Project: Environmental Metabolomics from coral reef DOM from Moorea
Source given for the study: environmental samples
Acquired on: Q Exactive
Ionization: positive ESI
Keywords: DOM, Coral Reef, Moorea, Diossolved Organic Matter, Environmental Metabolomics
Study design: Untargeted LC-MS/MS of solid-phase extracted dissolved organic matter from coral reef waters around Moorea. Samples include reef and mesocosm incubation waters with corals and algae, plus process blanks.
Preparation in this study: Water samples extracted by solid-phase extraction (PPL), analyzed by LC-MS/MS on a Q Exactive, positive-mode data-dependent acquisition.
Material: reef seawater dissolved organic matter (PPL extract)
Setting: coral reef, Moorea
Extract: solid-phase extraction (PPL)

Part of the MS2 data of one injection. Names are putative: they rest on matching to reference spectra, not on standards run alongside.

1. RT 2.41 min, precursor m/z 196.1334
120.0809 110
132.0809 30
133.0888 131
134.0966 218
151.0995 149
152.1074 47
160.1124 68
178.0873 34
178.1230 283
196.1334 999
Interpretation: 2,2'-[(4-Methylphenyl)imino]diethanol, C11H17NO2, [M+H]+, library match (level 2). SMILES Cc1ccc(N(CCO)CCO)cc1 A positional isomer or stereoisomer could give the same spectrum.
Peak formulas, by exact mass: 120.0809 C8H10N+ loss of C3H8O2; 132.0809 C9H10N+ loss of C2H8O2; 134.0966 C9H12N+ loss of C2H6O2; 151.0995 C9H13NO+•; 152.1074 C9H14NO+ loss of C2H4O; 160.1124 C11H14N+ loss of 2 H2O; 178.1230 C11H16NO+ loss of H2O; 196.1334 C11H18NO2+ precursor

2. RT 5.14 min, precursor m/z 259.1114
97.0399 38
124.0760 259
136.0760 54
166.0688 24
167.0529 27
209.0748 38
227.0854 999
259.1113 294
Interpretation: Level 3: C11H18N2O3S | [M+H]+ | COC(=O)CCCCC1SCC2NC(=O)NC21 or isomer. Class: Organoheterocyclic compounds / Biotin and derivatives.
Peak formulas, by exact mass: 97.0399 C4H5N2O+; 166.0688 C9H12NS+ loss of C2H7NO3; 167.0529 C9H11OS+ loss of C2H8N2O2; 209.0748 C10H13N2OS+ loss of CH6O2; 227.0854 C10H15N2O2S+ loss of CH4O; 259.1113 C11H19N2O3S+ precursor

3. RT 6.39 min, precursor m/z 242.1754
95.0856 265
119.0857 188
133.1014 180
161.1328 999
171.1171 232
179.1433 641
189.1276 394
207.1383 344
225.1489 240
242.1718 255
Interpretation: Level 3: C11H20O3 | [M+CH3CN+H]+ | CCCCCCC(O)CC=CC(=O)O or isomer The spectrum does not place double bonds or branches. (Organic acids and derivatives / Hydroxy acids and derivatives).
Peak formulas, by exact mass: 95.0856 C7H11+; 119.0857 C9H11+; 133.1014 C10H13+; 161.1328 C12H17+ loss of CH7NO3; 171.1171 C13H15+ loss of H9NO3; 179.1433 C12H19O+ loss of CH5NO2; 189.1276 C13H17O+ loss of 2 H2O + NH3; 207.1383 C13H19O2+ loss of H2O + NH3; 225.1489 C13H21O3+ loss of NH3

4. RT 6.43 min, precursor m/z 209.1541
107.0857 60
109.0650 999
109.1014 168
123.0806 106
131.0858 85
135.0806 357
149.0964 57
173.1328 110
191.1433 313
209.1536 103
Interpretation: Unassigned.

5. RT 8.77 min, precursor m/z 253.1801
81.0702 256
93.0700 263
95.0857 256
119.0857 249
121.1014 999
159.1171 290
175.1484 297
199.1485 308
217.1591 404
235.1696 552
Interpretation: [M+H]+, C15H24O3, C(=CC(CCC(=O)O)C(C)C)C(=C)CCC(C)=O, 7-methylidene-10-oxo-4-propan-2-ylundec-5-enoic acid [level 2]. Class: Fatty Acyls.
Peak formulas, by exact mass: 81.0702 C6H9+; 93.0700 C7H9+; 95.0857 C7H11+; 119.0857 C9H11+; 121.1014 C9H13+; 159.1171 C12H15+ loss of C3H10O3; 175.1484 C13H19+ loss of C2H6O3; 199.1485 C15H19+ loss of 3 H2O; 217.1591 C15H21O+ loss of 2 H2O; 235.1696 C15H23O2+ loss of H2O

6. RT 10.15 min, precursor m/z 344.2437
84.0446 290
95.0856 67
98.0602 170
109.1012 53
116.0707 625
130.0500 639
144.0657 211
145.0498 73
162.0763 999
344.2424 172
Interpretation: [M+H]+, C18H33NO5, CCCCCCCCCCCC(=O)NC(CCCC(=O)O)C(=O)O, aminoadipic-acid-C12:0 [level 2] Chain, branch and double-bond positions are not determined.
Peak formulas, by exact mass: 84.0446 C4H6NO+; 95.0856 C7H11+; 98.0602 C5H8NO+; 109.1012 C8H13+; 116.0707 C5H10NO2+; 130.0500 C5H8NO3+; 144.0657 C6H10NO3+; 145.0498 C6H9O4+; 162.0763 C6H12NO4+; 344.2424 C18H34NO5+ precursor

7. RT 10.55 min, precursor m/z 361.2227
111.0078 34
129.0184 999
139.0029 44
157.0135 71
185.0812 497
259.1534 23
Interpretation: Putatively Tributyl citrate (C18H32O7, [M+H]+): C(C)CCOC(=O)CC(O)(CC(=O)OCCCC)C(=O)OCCCC. Compound class: Organic acids and derivatives / Carboxylic acids and derivatives.
Peak formulas, by exact mass: 111.0078 C5H3O3+; 129.0184 C5H5O4+; 157.0135 C6H5O5+; 185.0812 C9H13O4+
